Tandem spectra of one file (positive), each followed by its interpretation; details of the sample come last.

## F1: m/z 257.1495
98.0599[100] [C5H8NO+]
98.0963[93] [C6H12N+]
70.0650[62] [C4H8N+]
112.1120[25] [C7H14N+]
126.0548[18] [C6H8NO2+]
86.0963[17] [C5H12N+]
158.1173[14] [C8H16NO2+ (loss of C4H5NO2)]
55.0542[14] [C4H7+]
144.1022[10] [C7H14NO2+]
56.0495[9] [C3H6N+]
72.0808[9] [C4H10N+]
69.0700[6] [C5H9+]
112.0761[6] [C6H10NO+]
81.0697[5] [C6H9+]
84.0805[5] [C5H10N+]
102.0548[5] [C4H8NO2+]
166.0699[4]
79.0550[3]
Assignment: Composition C12H21N2O4+; not identified further. Confidence 0.97. RT = 1.6 min Energy setting: 50.

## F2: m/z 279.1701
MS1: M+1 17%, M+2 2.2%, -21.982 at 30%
181.0970[100] [C9H13N2O2+ (loss of C6H10O)]
163.0865[58] [C9H11N2O+]
121.0843[30]
120.0807[29] [C8H10N+]
167.0811[23] [C8H11N2O2+]
86.0963[14] [C5H12N+]
149.0706[11] [C8H9N2O+]
234.1611[6]
87.0998[6]
103.0539[2]
139.0498[2]
104.0575[2]
Assignment: Ion C15H23N2O3+, likely [M+H]+ of C15H22N2O3; structure open. Confidence 0.82. RT = 1.6 min Energy setting: 50.

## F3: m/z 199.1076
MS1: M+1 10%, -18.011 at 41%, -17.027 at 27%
86.0964[100] [C5H12N+]
72.0806[97] [C4H10N+]
70.0650[67] [C4H8N+]
153.1024[26] [C8H13N2O+ (loss of CH2O2)]
153.1389[20]
125.0707[19] [C6H9N2O+ (loss of C3H6O2)]
69.0697[14] [C5H9+]
181.0972[12] [C9H13N2O2+ (loss of H2O)]
199.1077[11] [C9H15N2O3+ (precursor)]
135.0914[11] [C8H11N2+ (loss of CH2O2 + H2O)]
55.0543[10] [C4H7+]
97.0759[10] [C5H9N2+]
163.0867[10] [C9H11N2O+ (loss of 2 H2O)]
121.0763[10] [C7H9N2+ (loss of C2H6O3)]
56.0495[8] [C3H6N+]
84.0443[5] [C4H6NO+]
74.0598[4] [C3H8NO+]
82.0651[4]
Assignment: Ion C9H15N2O3+, likely [M+H]+ of C9H14N2O3; structure open. Confidence 0.87. RT = 1.6 min Energy setting: 50.

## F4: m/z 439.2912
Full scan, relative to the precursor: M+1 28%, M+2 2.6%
70.0650[100] [C4H8N+]
229.1544[17] [C11H21N2O3+]
86.0963[15] [C5H12N+]
326.2074[11] [C16H28N3O4+]
98.0600[9] [C5H8NO+]
183.1489[7] [C10H19N2O+]
126.0550[4]
211.1443[3]
96.0808[2]
Assignment: Ion C22H39N4O5+, likely [M+H]+ of C22H38N4O5; structure open. Class: Polypeptides. Confidence 0.99. RT = 1.6 min Energy setting: 50.
Ranked candidates for C22H38N4O5 [M+H]+: 4% CC(C)CC(N)C(=O)N1CCCC1C(=O)N1CCCC1C(=O)NC(CC(C)C)C(=O)O; 4% CCC(C)C(NC(=O)C1CCCN1C(=O)C1CCCN1C(=O)C(N)CC(C)C)C(=O)O (in silico); 3% CCC(C)C(N)C(=O)N1CCCC1C(=O)N1CCCC1C(=O)NC(C(=O)O)C(C)CC (in silico); 3% CCC(C)C(N)C(=O)N1CCCC1C(=O)N1CCCC1C(=O)NC(CC(C)C)C(=O)O (in silico); 86% other

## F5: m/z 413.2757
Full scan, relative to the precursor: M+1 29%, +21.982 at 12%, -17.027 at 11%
70.0650[100] [C4H8N+]
72.0807[45] [C4H10N+]
169.1329[30] [C9H17N2O+]
197.1287[12] [C10H17N2O2+]
171.1490[8] [C9H19N2O+]
86.0966[5] [C5H12N+]
155.0907[5]
154.0868[4] [C8H12NO2+]
199.1435[4]
98.0971[3]
338.6573[3]
55.0544[3]
222.0992[3]
274.1708[3]
69.9819[3]
288.9828[3]
59.0203[3]
Assignment: Ion C20H37N4O5+, likely [M+H]+ of C20H36N4O5; structure open. Class: Polypeptides. Confidence 0.99. RT = 1.6 min Energy setting: 50.
Ranked candidates for C20H36N4O5 [M+H]+: 20% CC(C)C(NC(=O)C(NC(=O)C(NC(=O)C1CCCN1)C(C)C)C(C)C)C(=O)O (in silico); 80% other

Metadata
Sample origin: Escherichia coli
Instrument: Thermo Orbitrap Exploris 240
Dose: 4x MIC
Strain: clinical isolate
Time: 0 h
Material: culture supernatant
Project: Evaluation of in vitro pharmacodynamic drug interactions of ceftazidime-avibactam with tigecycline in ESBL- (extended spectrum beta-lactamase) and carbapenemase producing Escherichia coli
